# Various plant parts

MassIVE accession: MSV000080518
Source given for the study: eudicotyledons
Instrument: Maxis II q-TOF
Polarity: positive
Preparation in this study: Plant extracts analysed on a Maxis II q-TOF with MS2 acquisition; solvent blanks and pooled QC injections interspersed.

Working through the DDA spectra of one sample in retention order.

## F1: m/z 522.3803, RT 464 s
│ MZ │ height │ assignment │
│ 522.3745 │ 339 │  │
│ 505.3485 │ 265 │  │
│ 487.3449 │ 641 │ C30H47O5+ (loss of H2O + NH3) │
│ 486.3613 │ 209 │ C30H48NO4+ (loss of 2 H2O) │
│ 471.3842 │ 179 │  │
│ 471.3443 │ 173 │  │
│ 469.3343 │ 335 │ C30H45O4+ (loss of 2 H2O + NH3) │
│ 453.3706 │ 253 │  │
│ 219.1393 │ 180 │ C14H19O2+ │
│ 189.1260 │ 202 │  │
│ 179.1072 │ 457 │ C11H15O2+ │
│ 173.1321 │ 174 │ C13H17+ │
│ 169.1221 │ 999 │ C10H17O2+ │
│ 163.1481 │ 172 │  │
│ 161.1319 │ 235 │  │
│ 151.1109 │ 656 │  │
│ 149.1318 │ 170 │  │
│ 149.0959 │ 160 │ C10H13O+ │
│ 147.1174 │ 200 │  │
│ 145.1004 │ 198 │  │
│ 137.1331 │ 173 │ C10H17+ │
│ 135.1161 │ 215 │  │
│ 133.1011 │ 303 │  │
│ 123.1161 │ 200 │  │
│ 121.1010 │ 216 │  │
│ 109.1023 │ 369 │ C8H13+ │
│ 107.0852 │ 576 │ C8H11+ │
│ 95.0846 │ 207 │  │
Annotation: The ion is C30H52NO6+. Estimated probability 0.93.

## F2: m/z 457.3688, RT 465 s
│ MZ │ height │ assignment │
│ 457.3646 │ 499 │ precursor │
│ 441.3352 │ 351 │ C29H45O3+ (loss of CH4) │
│ 440.3590 │ 244 │  │
│ 439.3560 │ 999 │ C30H47O2+ (loss of H2O) │
│ 438.3416 │ 36 │  │
│ 423.3230 │ 99 │  │
│ 422.3478 │ 46 │  │
│ 421.3455 │ 149 │ C30H45O+ (loss of 2 H2O) │
│ 235.1684 │ 43 │  │
│ 217.1933 │ 51 │  │
│ 215.1786 │ 39 │  │
│ 207.1743 │ 78 │ C14H23O+ │
│ 205.1573 │ 35 │  │
│ 203.1793 │ 55 │ C15H23+ │
│ 201.1634 │ 67 │ C15H21+ │
│ 191.1788 │ 128 │  │
│ 189.1640 │ 126 │ C14H21+ │
│ 187.1477 │ 60 │ C14H19+ │
│ 179.1418 │ 71 │  │
│ 175.1490 │ 36 │  │
│ 161.1324 │ 58 │  │
│ 147.1173 │ 48 │  │
│ 135.1160 │ 44 │  │
│ 133.1021 │ 34 │  │
│ 121.1010 │ 49 │  │
│ 119.0857 │ 42 │ C9H11+ │
│ 109.1005 │ 80 │  │
│ 95.0854 │ 42 │ C7H11+ │
Annotation: The ion is C30H49O3+. Estimated probability 1.00.

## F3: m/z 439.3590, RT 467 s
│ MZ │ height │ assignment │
│ 439.3571 │ 999 │ precursor │
│ 422.3491 │ 36 │  │
│ 421.3453 │ 137 │ C30H45O+ (loss of H2O) │
│ 403.3351 │ 31 │ C30H43+ (loss of 2 H2O) │
│ 357.2776 │ 12 │  │
│ 285.2168 │ 13 │  │
│ 235.1700 │ 17 │ C15H23O2+ │
│ 223.1679 │ 12 │  │
│ 221.1534 │ 24 │ C14H21O2+ │
│ 217.1944 │ 29 │  │
│ 215.1806 │ 12 │ C16H23+ │
│ 205.1586 │ 13 │ C14H21O+ │
│ 203.1793 │ 14 │ C15H23+ │
│ 203.1423 │ 15 │  │
│ 193.1580 │ 14 │  │
│ 189.1639 │ 12 │ C14H21+ │
│ 187.1479 │ 15 │ C14H19+ │
│ 175.1474 │ 14 │  │
│ 173.1328 │ 12 │ C13H17+ │
│ 163.1482 │ 11 │  │
│ 161.1317 │ 22 │  │
│ 147.1159 │ 12 │  │
│ 145.1018 │ 12 │ C11H13+ │
│ 135.1175 │ 13 │  │
│ 123.1173 │ 13 │  │
│ 121.1010 │ 29 │  │
│ 109.1018 │ 37 │ C8H13+ │
│ 107.0856 │ 14 │ C8H11+ │
Annotation: The ion is C30H47O2+. Class: Prenol lipids. Estimated probability 1.00.

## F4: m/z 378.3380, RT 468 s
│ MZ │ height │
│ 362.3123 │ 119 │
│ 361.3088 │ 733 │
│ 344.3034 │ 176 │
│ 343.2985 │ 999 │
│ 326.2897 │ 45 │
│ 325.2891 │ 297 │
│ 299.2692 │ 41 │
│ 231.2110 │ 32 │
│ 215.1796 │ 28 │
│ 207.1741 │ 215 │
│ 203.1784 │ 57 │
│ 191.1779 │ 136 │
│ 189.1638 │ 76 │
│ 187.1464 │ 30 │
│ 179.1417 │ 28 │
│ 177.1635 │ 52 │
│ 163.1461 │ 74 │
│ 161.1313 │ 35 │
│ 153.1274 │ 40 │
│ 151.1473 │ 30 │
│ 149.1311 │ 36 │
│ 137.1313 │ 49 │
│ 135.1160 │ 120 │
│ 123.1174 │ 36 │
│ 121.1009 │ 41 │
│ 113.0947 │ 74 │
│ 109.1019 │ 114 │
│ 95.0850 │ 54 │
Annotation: No confident match or formula.

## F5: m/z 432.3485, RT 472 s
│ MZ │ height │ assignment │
│ 432.3454 │ 68 │ precursor │
│ 416.3258 │ 210 │  │
│ 415.3197 │ 999 │ C27H43O3+ (loss of NH3) │
│ 414.3035 │ 32 │  │
│ 413.3023 │ 35 │  │
│ 398.3109 │ 57 │  │
│ 397.3098 │ 328 │ C27H41O2+ (loss of H2O + NH3) │
│ 379.2984 │ 52 │  │
│ 337.3076 │ 60 │  │
│ 255.2101 │ 25 │  │
│ 175.1487 │ 37 │  │
Annotation: Ion C27H46NO3+, likely [M+NH4]+ of C27H42O3; structure open. Class: Steroids and steroid derivatives. Estimated probability 0.95.

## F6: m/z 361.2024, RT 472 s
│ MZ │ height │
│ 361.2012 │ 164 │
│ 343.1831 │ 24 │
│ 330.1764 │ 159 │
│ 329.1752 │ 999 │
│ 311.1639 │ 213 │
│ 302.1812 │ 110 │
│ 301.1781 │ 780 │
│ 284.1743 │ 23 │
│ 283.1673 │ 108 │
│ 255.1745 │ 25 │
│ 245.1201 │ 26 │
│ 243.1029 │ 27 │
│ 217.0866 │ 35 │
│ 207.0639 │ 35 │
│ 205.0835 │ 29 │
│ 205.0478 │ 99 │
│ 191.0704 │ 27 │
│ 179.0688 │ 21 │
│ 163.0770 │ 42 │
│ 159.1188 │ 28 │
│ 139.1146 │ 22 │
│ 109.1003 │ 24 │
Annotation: Unknown.

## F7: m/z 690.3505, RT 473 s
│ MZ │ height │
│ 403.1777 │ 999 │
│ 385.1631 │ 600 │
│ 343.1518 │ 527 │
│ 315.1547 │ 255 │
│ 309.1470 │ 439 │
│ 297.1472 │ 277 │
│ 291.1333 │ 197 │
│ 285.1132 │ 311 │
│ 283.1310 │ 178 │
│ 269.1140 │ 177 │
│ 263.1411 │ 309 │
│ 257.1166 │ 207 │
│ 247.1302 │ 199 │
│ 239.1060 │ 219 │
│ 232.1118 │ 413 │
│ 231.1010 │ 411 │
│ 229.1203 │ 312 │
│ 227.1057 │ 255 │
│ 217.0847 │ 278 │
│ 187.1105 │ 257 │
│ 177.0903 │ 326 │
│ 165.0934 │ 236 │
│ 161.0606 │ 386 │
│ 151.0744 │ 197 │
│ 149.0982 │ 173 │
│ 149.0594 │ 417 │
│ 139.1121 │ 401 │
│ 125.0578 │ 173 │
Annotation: No confident match or formula.

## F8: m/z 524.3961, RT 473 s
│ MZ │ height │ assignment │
│ 508.3695 │ 176 │  │
│ 507.3671 │ 999 │ C30H51O6+ (loss of NH3) │
│ 489.3517 │ 91 │  │
│ 472.3781 │ 70 │  │
│ 472.3619 │ 72 │ C26H50NO6+ (loss of C4H4) │
│ 247.2389 │ 62 │  │
│ 221.2252 │ 308 │  │
│ 197.1150 │ 58 │  │
│ 179.1061 │ 64 │  │
│ 167.1066 │ 101 │ C10H15O2+ │
│ 165.0908 │ 50 │ C10H13O2+ │
│ 163.1477 │ 109 │  │
│ 163.1107 │ 55 │  │
│ 152.1150 │ 57 │  │
│ 151.1462 │ 55 │  │
│ 151.1114 │ 688 │ C10H15O+ │
│ 139.1116 │ 49 │ C9H15O+ │
│ 137.1310 │ 74 │  │
│ 133.1010 │ 361 │  │
│ 125.0955 │ 57 │  │
│ 123.1166 │ 153 │  │
│ 121.1002 │ 84 │  │
│ 109.1012 │ 139 │ C8H13+ │
│ 107.0852 │ 515 │ C8H11+ │
│ 105.0683 │ 58 │  │
│ 95.0854 │ 129 │ C7H11+ │
│ 93.0694 │ 110 │ C7H9+ │
│ 81.0699 │ 80 │ C6H9+ │
Annotation: Ion formula probably C30H54NO6+. Estimated probability 0.82.

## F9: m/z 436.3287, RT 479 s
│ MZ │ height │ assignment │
│ 436.3265 │ 49 │ precursor │
│ 419.3293 │ 81 │  │
│ 402.2921 │ 181 │  │
│ 401.2894 │ 999 │ C22H41O6+ (loss of H2O + NH3) │
│ 384.2817 │ 70 │  │
│ 383.2784 │ 404 │ C22H39O5+ (loss of 2 H2O + NH3) │
│ 365.2670 │ 39 │  │
│ 257.2477 │ 49 │ C16H33O2+ │
│ 240.2393 │ 53 │  │
│ 239.2364 │ 358 │ C16H31O+ │
│ 145.0497 │ 163 │ C6H9O4+ │
│ 137.1329 │ 22 │  │
│ 127.0389 │ 180 │ C6H7O3+ │
│ 123.1180 │ 31 │  │
│ 109.1007 │ 62 │ C8H13+ │
│ 109.0281 │ 33 │  │
│ 97.0281 │ 59 │ C5H5O2+ │
│ 95.0840 │ 25 │  │
│ 85.0281 │ 52 │ C4H5O2+ │
│ 71.0850 │ 24 │  │
Annotation: Ion C22H46NO7+, likely [M+NH4]+ of C22H42O7; structure open. Estimated probability 0.98.
Chance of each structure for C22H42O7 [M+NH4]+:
CCCCCCCCCCCCCCCC(=O)OCC1OC(O)C(O)C(O)C1O (14%)
none of these (86%)

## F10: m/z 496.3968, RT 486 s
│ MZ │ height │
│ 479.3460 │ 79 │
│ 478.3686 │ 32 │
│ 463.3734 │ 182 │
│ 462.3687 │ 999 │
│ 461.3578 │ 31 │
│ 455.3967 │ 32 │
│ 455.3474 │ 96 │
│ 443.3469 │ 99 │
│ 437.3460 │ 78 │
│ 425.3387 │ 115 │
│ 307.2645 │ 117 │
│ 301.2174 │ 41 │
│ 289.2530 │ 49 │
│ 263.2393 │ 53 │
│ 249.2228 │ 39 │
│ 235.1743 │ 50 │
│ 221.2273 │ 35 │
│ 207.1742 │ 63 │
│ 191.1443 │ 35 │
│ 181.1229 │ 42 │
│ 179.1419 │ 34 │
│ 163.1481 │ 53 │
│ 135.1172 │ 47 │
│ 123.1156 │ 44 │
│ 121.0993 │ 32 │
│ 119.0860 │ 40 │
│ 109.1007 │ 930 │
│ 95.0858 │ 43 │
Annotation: Unassigned.

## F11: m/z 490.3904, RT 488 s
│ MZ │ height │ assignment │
│ 490.3871 │ 194 │ precursor │
│ 473.3623 │ 503 │ C30H49O4+ (loss of NH3) │
│ 472.3505 │ 91 │  │
│ 456.3542 │ 166 │  │
│ 455.3517 │ 999 │ C30H47O3+ (loss of H2O + NH3) │
│ 440.3587 │ 163 │  │
│ 439.3561 │ 797 │  │
│ 437.3406 │ 219 │ C30H45O2+ (loss of 2 H2O + NH3) │
│ 421.3456 │ 258 │  │
│ 397.3102 │ 308 │ C27H41O2+ (loss of C3H11NO2) │
│ 379.2976 │ 342 │  │
│ 285.2213 │ 83 │ C20H29O+ │
│ 273.2207 │ 90 │ C19H29O+ │
│ 255.2092 │ 98 │  │
│ 225.1631 │ 106 │  │
│ 213.1628 │ 95 │  │
│ 201.1631 │ 91 │  │
│ 175.1491 │ 108 │  │
│ 173.1316 │ 108 │  │
│ 161.1330 │ 98 │  │
│ 159.1159 │ 101 │  │
│ 159.0798 │ 130 │  │
│ 147.1166 │ 83 │  │
│ 145.1004 │ 85 │  │
│ 121.1012 │ 176 │  │
│ 119.0853 │ 105 │ C9H11+ │
│ 109.1009 │ 130 │ C8H13+ │
│ 95.0852 │ 83 │ C7H11+ │
Annotation: Ion C30H52NO4+, likely [M+NH4]+ of C30H48O4; structure open. Estimated probability 0.91.

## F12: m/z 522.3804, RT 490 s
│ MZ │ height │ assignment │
│ 522.3778 │ 122 │ precursor │
│ 505.3563 │ 177 │ C30H49O6+ (loss of NH3) │
│ 488.3435 │ 119 │  │
│ 487.3422 │ 574 │ C30H47O5+ (loss of H2O + NH3) │
│ 469.3300 │ 188 │ C30H45O4+ (loss of 2 H2O + NH3) │
│ 345.2394 │ 137 │  │
│ 320.2283 │ 123 │  │
│ 319.2263 │ 999 │ C20H31O3+ │
│ 317.2460 │ 946 │  │
│ 305.2463 │ 228 │  │
│ 291.2304 │ 203 │  │
│ 273.2200 │ 153 │  │
│ 245.2280 │ 122 │ C18H29+ │
│ 207.1372 │ 128 │  │
│ 181.0858 │ 300 │ C10H13O3+ │
│ 179.1056 │ 133 │  │
│ 175.1484 │ 161 │  │
│ 169.1222 │ 716 │ C10H17O2+ │
│ 151.1117 │ 348 │ C10H15O+ │
│ 149.1326 │ 122 │  │
│ 147.1181 │ 116 │  │
│ 133.1022 │ 149 │  │
│ 125.0962 │ 202 │ C8H13O+ │
│ 123.1159 │ 129 │  │
│ 121.1008 │ 125 │  │
│ 109.1000 │ 197 │  │
│ 107.0853 │ 342 │ C8H11+ │
│ 95.0854 │ 167 │ C7H11+ │
Annotation: Ion C30H52NO6+, likely [M+NH4]+ of C30H48O6; structure open. Estimated probability 0.97.

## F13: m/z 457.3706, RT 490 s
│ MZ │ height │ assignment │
│ 457.3669 │ 113 │ precursor │
│ 440.3609 │ 226 │  │
│ 439.3586 │ 999 │ C30H47O2+ (loss of H2O) │
│ 422.3499 │ 40 │  │
│ 421.3455 │ 120 │ C30H45O+ (loss of 2 H2O) │
│ 271.2411 │ 24 │  │
│ 235.2050 │ 23 │ C16H27O+ │
│ 217.1940 │ 25 │  │
│ 179.1425 │ 55 │  │
│ 161.1321 │ 26 │  │
│ 109.1010 │ 46 │ C8H13+ │
Annotation: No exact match. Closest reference: 12-Ketolithocholic acid, CC(CCC(=O)O)C1CCC2C3CCC4CC(O)CCC4(C)C3CC(=O)C12C ([M+H-H2O]+ 373.2737), shifted by +84.0939 (+C6H12). That gives C30H49O3+. Treat the relationship as a lead only.

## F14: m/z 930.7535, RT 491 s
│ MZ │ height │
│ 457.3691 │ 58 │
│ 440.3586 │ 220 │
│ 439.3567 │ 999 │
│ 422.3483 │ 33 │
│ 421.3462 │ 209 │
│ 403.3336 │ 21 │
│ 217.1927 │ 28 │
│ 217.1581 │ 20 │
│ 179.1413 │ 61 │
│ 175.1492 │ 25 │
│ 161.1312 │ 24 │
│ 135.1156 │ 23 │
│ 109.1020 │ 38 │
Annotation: Not annotated.

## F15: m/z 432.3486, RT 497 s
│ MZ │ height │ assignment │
│ 432.3461 │ 179 │ precursor │
│ 416.3232 │ 251 │  │
│ 415.3200 │ 999 │ C27H43O3+ (loss of NH3) │
│ 414.3050 │ 21 │  │
│ 398.3113 │ 57 │  │
│ 397.3091 │ 283 │ C27H41O2+ (loss of H2O + NH3) │
│ 380.2949 │ 20 │  │
│ 379.2985 │ 120 │ C27H39O+ (loss of 2 H2O + NH3) │
│ 337.3093 │ 40 │ C22H41O2+ (loss of C5H5NO) │
│ 276.2040 │ 43 │  │
│ 275.2004 │ 276 │ C18H27O2+ │
│ 251.1646 │ 49 │ C15H23O3+ │
│ 223.1695 │ 51 │ C14H23O2+ │
│ 217.1606 │ 33 │  │
│ 209.1545 │ 164 │ C13H21O2+ │
│ 207.1743 │ 168 │ C14H23O+ │
│ 191.1441 │ 66 │ C13H19O+ │
│ 190.1688 │ 40 │  │
│ 189.1632 │ 284 │  │
│ 187.1486 │ 22 │  │
│ 173.1320 │ 30 │  │
│ 149.1319 │ 40 │  │
│ 147.1157 │ 62 │  │
│ 135.1182 │ 28 │  │
│ 119.0854 │ 57 │ C9H11+ │
Annotation: The ion is C27H46NO3+. Estimated probability 1.00.

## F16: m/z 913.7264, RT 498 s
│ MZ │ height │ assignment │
│ 457.3663 │ 88 │ C30H49O3+ │
│ 455.3607 │ 21 │  │
│ 441.3562 │ 24 │  │
│ 440.3582 │ 208 │  │
│ 439.3575 │ 999 │ C30H47O2+ │
│ 422.3490 │ 124 │  │
│ 421.3461 │ 578 │ C30H45O+ │
│ 409.3434 │ 23 │  │
│ 403.3317 │ 35 │  │
│ 285.2193 │ 28 │  │
│ 229.1955 │ 22 │  │
│ 219.1751 │ 21 │  │
│ 215.1783 │ 50 │  │
│ 205.1590 │ 31 │  │
│ 201.1612 │ 22 │  │
│ 193.1588 │ 23 │  │
│ 191.1788 │ 22 │  │
│ 189.1629 │ 27 │  │
│ 179.1412 │ 38 │  │
│ 135.1166 │ 22 │  │
│ 109.1016 │ 52 │ C8H13+ │
Annotation: The ion is C60H97O6+. Estimated probability 0.99.

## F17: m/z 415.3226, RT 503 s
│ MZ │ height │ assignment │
│ 415.3208 │ 999 │ precursor │
│ 398.3137 │ 78 │  │
│ 397.3098 │ 340 │ C27H41O2+ (loss of H2O) │
│ 380.3015 │ 17 │  │
│ 379.2995 │ 81 │ C27H39O+ (loss of 2 H2O) │
│ 361.2865 │ 14 │  │
│ 255.2092 │ 17 │  │
│ 247.2052 │ 65 │  │
│ 231.1715 │ 17 │  │
│ 229.1931 │ 31 │  │
│ 221.1534 │ 30 │ C14H21O2+ │
│ 217.1579 │ 17 │  │
│ 205.1584 │ 30 │ C14H21O+ │
│ 203.1435 │ 15 │ C14H19O+ │
│ 199.1472 │ 26 │  │
│ 193.1594 │ 34 │ C13H21O+ │
│ 191.1421 │ 23 │  │
│ 187.1478 │ 26 │ C14H19+ │
│ 175.1479 │ 80 │  │
│ 173.1322 │ 32 │ C13H17+ │
│ 161.1319 │ 25 │  │
│ 159.1160 │ 19 │  │
│ 149.1322 │ 24 │  │
│ 147.1164 │ 24 │  │
│ 133.1006 │ 18 │  │
│ 121.1008 │ 18 │  │
│ 119.0855 │ 26 │ C9H11+ │
│ 85.0637 │ 14 │  │
Annotation: Level 3: related to the [M+H]+ ion of 9-acetyl-17-hydroxy-10,14-dimethyl-20-oxahexacyclo[11.9.0.0<2,10>.0<4,9>.0<14, 19>.0<19,21>]docosane, CC(=O)C12CCCCC1CC1C3CC4OC45CC(O)CCC5(C)C3CCC12C, with +C2H4 (+28.0313 Da). Formula C27H42O3, [M+H]+. The scaffold is a hypothesis.

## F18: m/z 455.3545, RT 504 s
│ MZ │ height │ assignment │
│ 455.3518 │ 999 │ precursor │
│ 438.3436 │ 75 │  │
│ 437.3419 │ 288 │ C30H45O2+ (loss of H2O) │
│ 421.3454 │ 166 │  │
│ 413.3052 │ 98 │ C27H41O3+ (loss of C3H6) │
│ 403.3362 │ 71 │  │
│ 397.3088 │ 95 │  │
│ 379.2979 │ 93 │  │
│ 339.2693 │ 64 │ C24H35O+ │
│ 313.2522 │ 44 │ C22H33O+ │
│ 311.2359 │ 47 │  │
│ 217.1588 │ 62 │ C15H21O+ │
│ 205.1593 │ 72 │ C14H21O+ │
│ 203.1429 │ 48 │ C14H19O+ │
│ 201.1629 │ 68 │  │
│ 199.1477 │ 66 │ C15H19+ │
│ 191.1424 │ 65 │  │
│ 187.1488 │ 83 │ C14H19+ │
│ 179.1428 │ 48 │ C12H19O+ │
│ 177.1631 │ 56 │  │
│ 175.1481 │ 84 │  │
│ 173.1325 │ 71 │ C13H17+ │
│ 161.1326 │ 139 │  │
│ 159.1162 │ 38 │  │
│ 147.1147 │ 38 │  │
│ 135.1164 │ 49 │  │
│ 133.1008 │ 41 │  │
│ 109.1006 │ 66 │ C8H13+ │
Annotation: The ion is C30H47O3+. Estimated probability 0.97.

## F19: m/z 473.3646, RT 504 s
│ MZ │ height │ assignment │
│ 473.3619 │ 999 │ precursor │
│ 455.3518 │ 904 │ C30H47O3+ (loss of H2O) │
│ 439.3578 │ 847 │  │
│ 437.3424 │ 428 │ C30H45O2+ (loss of 2 H2O) │
│ 421.3443 │ 234 │  │
│ 397.3091 │ 517 │ C27H41O2+ (loss of C3H8O2) │
│ 379.2975 │ 373 │  │
│ 311.2360 │ 381 │  │
│ 205.1581 │ 361 │  │
│ 203.1423 │ 313 │  │
│ 201.1632 │ 318 │ C15H21+ │
│ 193.1579 │ 260 │  │
│ 189.1634 │ 294 │ C14H21+ │
│ 187.1478 │ 487 │ C14H19+ │
│ 177.1637 │ 918 │ C13H21+ │
│ 175.1477 │ 736 │  │
│ 173.1319 │ 386 │  │
│ 161.1325 │ 457 │  │
│ 159.1173 │ 263 │  │
│ 149.1325 │ 263 │  │
│ 147.1169 │ 291 │  │
│ 135.1168 │ 423 │  │
│ 133.1010 │ 256 │  │
│ 121.1009 │ 519 │  │
│ 119.0859 │ 220 │ C9H11+ │
│ 109.1013 │ 416 │ C8H13+ │
│ 107.0851 │ 460 │ C8H11+ │
│ 95.0853 │ 305 │ C7H11+ │
Annotation: The ion is C30H49O4+. Class: Prenol lipids. Estimated probability 1.00.

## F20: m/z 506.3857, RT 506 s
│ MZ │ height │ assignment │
│ 490.3604 │ 182 │  │
│ 489.3567 │ 999 │ C30H49O5+ (loss of NH3) │
│ 472.3528 │ 90 │  │
│ 471.3459 │ 324 │ C30H47O4+ (loss of H2O + NH3) │
│ 455.3509 │ 231 │  │
│ 453.3362 │ 188 │ C30H45O3+ (loss of 2 H2O + NH3) │
│ 437.3415 │ 92 │  │
│ 221.1526 │ 195 │  │
│ 217.1951 │ 81 │ C16H25+ │
│ 203.1424 │ 373 │  │
│ 191.1785 │ 100 │  │
│ 189.1267 │ 85 │  │
│ 185.1320 │ 81 │ C14H17+ │
│ 179.1074 │ 134 │ C11H15O2+ │
│ 175.1472 │ 102 │  │
│ 163.1109 │ 87 │  │
│ 161.1324 │ 146 │  │
│ 161.0957 │ 101 │ C11H13O+ │
│ 159.1156 │ 114 │  │
│ 147.1168 │ 115 │  │
│ 135.1169 │ 101 │  │
│ 133.1011 │ 92 │  │
│ 123.1168 │ 117 │  │
│ 121.1004 │ 149 │  │
│ 119.0860 │ 101 │ C9H11+ │
│ 109.1005 │ 147 │ C8H13+ │
│ 107.0855 │ 116 │ C8H11+ │
│ 95.0855 │ 105 │ C7H11+ │
Annotation: Ion C30H52NO5+, likely [M+NH4]+ of C30H48O5; structure open. Estimated probability 0.96.

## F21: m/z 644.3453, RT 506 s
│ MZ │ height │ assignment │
│ 567.2942 │ 24 │  │
│ 447.2490 │ 27 │  │
│ 387.2333 │ 55 │ C27H31O2+ │
│ 343.2265 │ 87 │ C22H31O3+ │
│ 326.2192 │ 137 │  │
│ 325.2166 │ 999 │ C22H29O2+ │
│ 301.2175 │ 26 │  │
│ 284.2101 │ 44 │  │
│ 283.2053 │ 349 │ C20H27O+ │
│ 266.1983 │ 83 │  │
│ 265.1953 │ 742 │ C20H25+ │
│ 255.2079 │ 24 │  │
│ 227.1425 │ 21 │  │
│ 223.1473 │ 57 │  │
│ 209.1317 │ 134 │  │
│ 197.1322 │ 79 │ C15H17+ │
│ 195.1160 │ 41 │  │
│ 171.1188 │ 37 │  │
│ 159.1160 │ 26 │  │
│ 157.1029 │ 37 │  │
│ 145.1002 │ 27 │  │
│ 121.1011 │ 72 │  │
│ 105.0337 │ 115 │ C7H5O+ │
Annotation: Ion C35H50NO10+, likely [M+NH4]+ of C35H46O10; structure open. Estimated probability 0.92.

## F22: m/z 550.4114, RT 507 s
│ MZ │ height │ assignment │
│ 550.4126 │ 49 │ precursor │
│ 533.3755 │ 22 │  │
│ 516.3812 │ 27 │  │
│ 515.3730 │ 149 │ C32H51O5+ (loss of H2O + NH3) │
│ 473.3630 │ 134 │ C30H49O4+ (loss of C2H7NO2) │
│ 456.3569 │ 132 │  │
│ 455.3506 │ 596 │ C30H47O3+ (loss of C2H9NO3) │
│ 338.2397 │ 103 │  │
│ 337.2369 │ 999 │ C20H33O4+ │
│ 335.2556 │ 28 │  │
│ 221.1510 │ 21 │  │
│ 189.1631 │ 56 │  │
│ 175.1456 │ 28 │  │
│ 173.1299 │ 29 │  │
│ 165.1273 │ 147 │ C11H17O+ │
│ 163.1480 │ 22 │  │
│ 161.1315 │ 33 │  │
│ 159.1167 │ 24 │  │
│ 149.1309 │ 39 │  │
│ 147.1168 │ 94 │  │
│ 137.1316 │ 24 │  │
│ 135.1192 │ 30 │  │
│ 123.1171 │ 56 │  │
│ 121.1016 │ 134 │  │
│ 109.1004 │ 49 │  │
│ 107.0863 │ 29 │  │
│ 105.0706 │ 24 │  │
│ 99.0440 │ 43 │ C5H7O2+ │
Annotation: Ion C32H56NO6+, likely [M+NH4]+ of C32H52O6; structure open. Estimated probability 0.92.
